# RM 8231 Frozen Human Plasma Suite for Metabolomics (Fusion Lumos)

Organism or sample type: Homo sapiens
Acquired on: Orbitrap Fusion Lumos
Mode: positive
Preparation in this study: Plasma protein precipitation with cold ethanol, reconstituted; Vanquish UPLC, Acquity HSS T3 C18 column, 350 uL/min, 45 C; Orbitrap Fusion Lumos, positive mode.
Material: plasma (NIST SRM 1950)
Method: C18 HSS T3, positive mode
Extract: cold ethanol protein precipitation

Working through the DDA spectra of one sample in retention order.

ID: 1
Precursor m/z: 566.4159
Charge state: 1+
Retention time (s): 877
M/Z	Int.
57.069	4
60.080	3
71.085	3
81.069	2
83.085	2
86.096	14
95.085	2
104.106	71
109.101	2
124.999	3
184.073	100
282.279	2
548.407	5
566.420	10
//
lysophosphatidylcholine; LPC 21:0; C29H60NO7P; [M+H]+.
Peak assignments: 566.420: precursor; 184.073: C5H15NO4P+; 104.106: C5H14NO+; 86.096: C5H12N+

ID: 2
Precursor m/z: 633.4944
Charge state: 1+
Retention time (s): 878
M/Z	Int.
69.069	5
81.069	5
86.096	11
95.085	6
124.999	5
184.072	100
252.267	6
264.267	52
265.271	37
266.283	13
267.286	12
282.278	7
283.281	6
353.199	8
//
Lipid: SM 29:1;O2 (C34H69N2O6P, [M+H]+). Only the total of carbons and double bonds is known.
Peak assignments: 282.278: C18H36NO+; 266.283: C18H36N+; 264.267: C18H34N+; 252.267: C17H34N+; 184.072: C5H15NO4P+; 124.999: C2H6O4P+; 95.085: C7H11+; 86.096: C5H12N+; 81.069: C6H9+; 69.069: C5H9+

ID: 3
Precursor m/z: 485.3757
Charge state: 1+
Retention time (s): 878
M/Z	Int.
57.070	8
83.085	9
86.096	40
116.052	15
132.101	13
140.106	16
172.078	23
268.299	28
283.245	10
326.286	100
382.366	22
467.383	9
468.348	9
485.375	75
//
Likely formula C27H52N2O3S ([M+H]+, ion C27H53N2O3S+). Class: Carboxylic acids and derivatives. Confidence 0.96.
Peak assignments: 485.375: precursor; 468.348: C27H50NO3S+ (loss of NH3); 382.366: C24H48NO2+; 326.286: C20H40NS+; 283.245: C18H35S+; 268.299: C18H38N+; 172.078: C8H14NOS+; 140.106: C8H14NO+; 132.101: C6H14NO2+; 116.052: C5H10NS+; 86.096: C5H12N+; 83.085: C6H11+; 57.070: C4H9+

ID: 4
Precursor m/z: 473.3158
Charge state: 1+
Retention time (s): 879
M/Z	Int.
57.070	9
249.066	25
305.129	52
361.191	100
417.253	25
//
Likely formula C29H45O3P ([M+H]+, ion C29H46O3P+). Class: Benzene and substituted derivatives. Confidence 0.92.
Peak assignments: 417.253: C25H38O3P+ (loss of C4H8); 361.191: C21H30O3P+; 305.129: C17H22O3P+; 249.066: C13H14O3P+; 57.070: C4H9+
Chance of each structure for C29H45O3P [M+H]+: CC(C)(C)c1ccc(OP(C)(=O)Oc2ccc(C(C)(C)C)cc2C(C)(C)C)c(C(C)(C)C)c1: 25%; bis(2,4-ditert-butylphenyl) methyl phosphite, COP(Oc1ccc(C(C)(C)C)cc1C(C)(C)C)Oc1ccc(C(C)(C)C)cc1C(C)(C)C: 14%; Cc1cc(C(C)(C)C)c(OP(O)Oc2ccc(C(C)(C)C)cc2C(C)(C)C)c(C(C)(C)C)c1: 11%; not listed: 50%

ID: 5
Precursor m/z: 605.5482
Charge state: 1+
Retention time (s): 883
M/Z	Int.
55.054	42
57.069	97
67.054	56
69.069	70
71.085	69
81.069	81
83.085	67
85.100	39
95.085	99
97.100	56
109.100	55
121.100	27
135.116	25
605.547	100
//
Ion formula C39H73O4+; adduct and structure open. Class: Glycerolipids. Confidence 1.00.
Peak assignments: 605.547: precursor; 135.116: C10H15+; 121.100: C9H13+; 109.100: C8H13+; 97.100: C7H13+; 95.085: C7H11+; 85.100: C6H13+; 83.085: C6H11+; 81.069: C6H9+; 71.085: C5H11+; 69.069: C5H9+; 67.054: C5H7+; 57.069: C4H9+; 55.054: C4H7+

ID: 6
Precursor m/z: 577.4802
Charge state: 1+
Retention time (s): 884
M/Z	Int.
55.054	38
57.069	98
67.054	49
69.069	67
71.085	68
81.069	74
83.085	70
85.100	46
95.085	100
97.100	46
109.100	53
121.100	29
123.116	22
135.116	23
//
Ion formula C36H65O5+; adduct and structure open. Class: Glycerolipids. Confidence 0.92.
Peak assignments: 135.116: C10H15+; 123.116: C9H15+; 121.100: C9H13+; 109.100: C8H13+; 97.100: C7H13+; 95.085: C7H11+; 85.100: C6H13+; 83.085: C6H11+; 81.069: C6H9+; 71.085: C5H11+; 69.069: C5H9+; 67.054: C5H7+; 57.069: C4H9+; 55.054: C4H7+

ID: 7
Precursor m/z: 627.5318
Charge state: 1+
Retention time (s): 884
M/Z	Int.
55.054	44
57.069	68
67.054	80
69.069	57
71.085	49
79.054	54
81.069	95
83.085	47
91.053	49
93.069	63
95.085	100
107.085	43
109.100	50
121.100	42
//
Ion formula C39H72NaO4+; adduct and structure open. This ion alone may not settle the call. Confidence 0.91.
Peak assignments: 121.100: C9H13+; 109.100: C8H13+; 107.085: C8H11+; 95.085: C7H11+; 93.069: C7H9+; 91.053: C7H7+; 83.085: C6H11+; 81.069: C6H9+; 79.054: C6H7+; 71.085: C5H11+; 69.069: C5H9+; 67.054: C5H7+; 57.069: C4H9+; 55.054: C4H7+

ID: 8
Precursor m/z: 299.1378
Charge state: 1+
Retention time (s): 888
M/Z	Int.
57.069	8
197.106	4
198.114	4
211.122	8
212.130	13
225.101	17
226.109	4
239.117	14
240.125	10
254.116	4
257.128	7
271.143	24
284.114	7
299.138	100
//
Likely formula C17H18N2O3 ([M+H]+, ion C17H19N2O3+). Confidence 0.78.
Peak assignments: 299.138: precursor; 284.114: C16H16N2O3+•; 271.143: C16H19N2O2+ (loss of CO); 257.128: C15H17N2O2+ (loss of C2H2O); 254.116: C16H16NO2+ (loss of CH3NO); 240.125: C15H16N2O+•; 239.117: C15H15N2O+ (loss of C2H4O2); 226.109: C14H14N2O+•; 225.101: C14H13N2O+ (loss of C3H6O2); 212.130: C14H16N2+•; 211.122: C14H15N2+ (loss of C3H4O3); 198.114: C13H14N2+•; 197.106: C13H13N2+; 57.069: C4H9+
